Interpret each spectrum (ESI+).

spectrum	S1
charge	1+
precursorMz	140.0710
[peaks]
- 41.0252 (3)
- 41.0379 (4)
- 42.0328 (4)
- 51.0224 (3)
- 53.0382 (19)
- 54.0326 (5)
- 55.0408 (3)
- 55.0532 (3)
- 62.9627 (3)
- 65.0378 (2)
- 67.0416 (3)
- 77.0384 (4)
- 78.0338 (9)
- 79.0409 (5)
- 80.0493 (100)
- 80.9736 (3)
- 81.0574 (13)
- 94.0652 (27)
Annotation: C7H10NO2+; most likely C7H9NO2 as [M+H]+. No structure assigned. Estimated probability 0.84. It comes off at 1.1 min.
Peak formulas, by exact mass: 94.0652 C6H8N+; 80.0493 C5H6N+; 78.0338 C5H4N+; 77.0384 C6H5+; 54.0326 C3H4N+; 53.0382 C4H5+; 42.0328 C2H4N+

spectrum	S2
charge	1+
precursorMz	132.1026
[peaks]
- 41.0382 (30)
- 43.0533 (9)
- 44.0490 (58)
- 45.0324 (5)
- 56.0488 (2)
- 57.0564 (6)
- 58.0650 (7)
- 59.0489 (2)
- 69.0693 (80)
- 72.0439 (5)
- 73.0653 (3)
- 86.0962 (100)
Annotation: C6H13NO2, [M+H]+: Isoleucine or an isomer (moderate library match). CCC(C)C(N)C(=O)O Alternative with the same formula: Norleucine (CCCCC(N)C(=O)O). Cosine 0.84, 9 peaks. It comes off at 1.2 min.
Peak formulas, by exact mass: 86.0962 C5H12N+; 73.0653 C4H9O+; 69.0693 C5H9+; 58.0650 C3H8N+; 56.0488 C3H6N+; 45.0324 C2H5O+; 44.0490 C2H6N+; 41.0382 C3H5+

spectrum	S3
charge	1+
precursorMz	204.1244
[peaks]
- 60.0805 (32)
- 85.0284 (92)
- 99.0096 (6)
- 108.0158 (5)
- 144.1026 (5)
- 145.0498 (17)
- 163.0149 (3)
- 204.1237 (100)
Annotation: Ion formula C9H18NO4+; adduct and structure open. Class: Carboxylic acids and derivatives. Estimated probability 1.00. It comes off at 1.2 min.
Peak formulas, by exact mass: 204.1237 precursor; 145.0498 C6H9O4+; 144.1026 C7H14NO2+; 85.0284 C4H5O2+; 60.0805 C3H10N+

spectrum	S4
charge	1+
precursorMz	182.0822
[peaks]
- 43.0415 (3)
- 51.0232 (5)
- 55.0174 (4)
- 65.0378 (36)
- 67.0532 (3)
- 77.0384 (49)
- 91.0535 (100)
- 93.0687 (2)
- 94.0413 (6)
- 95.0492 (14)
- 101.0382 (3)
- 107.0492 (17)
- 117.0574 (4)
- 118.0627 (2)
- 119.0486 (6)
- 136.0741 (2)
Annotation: Ion formula C9H12NO3+; adduct and structure open. Estimated probability 1.00. It comes off at 1.3 min.
Peak formulas, by exact mass: 119.0486 C8H7O+; 107.0492 C7H7O+; 95.0492 C6H7O+; 91.0535 C7H7+; 77.0384 C6H5+; 65.0378 C5H5+; 55.0174 C3H3O+; 51.0232 C4H3+

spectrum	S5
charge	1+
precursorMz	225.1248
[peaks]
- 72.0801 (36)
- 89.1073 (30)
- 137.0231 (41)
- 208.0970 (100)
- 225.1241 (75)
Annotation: C11H17N2O3+; most likely C11H16N2O3 as [M+H]+. No structure assigned. Estimated probability 0.94. It comes off at 1.3 min.
Peak formulas, by exact mass: 225.1241 precursor; 208.0970 C11H14NO3+; 137.0231 C7H5O3+; 89.1073 C4H13N2+; 72.0801 C4H10N+
Ranked candidates for C11H16N2O3 [M+H]+: N-(4-aminobutyl)-3,4-dihydroxybenzamide, NCCCCNC(=O)c1ccc(O)c(O)c1 (0.38); Aminochelin, NCCCCNC(=O)c1cccc(O)c1O (0.20); N-(4-aminobutyl)-2,4-dihydroxybenzamide, NCCCCNC(=O)c1ccc(O)cc1O (in silico) (0.04); something else (0.38)

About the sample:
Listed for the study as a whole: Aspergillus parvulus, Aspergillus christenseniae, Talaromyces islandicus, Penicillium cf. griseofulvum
Acquired on: 6545 Q-TOF LC/MS
Title: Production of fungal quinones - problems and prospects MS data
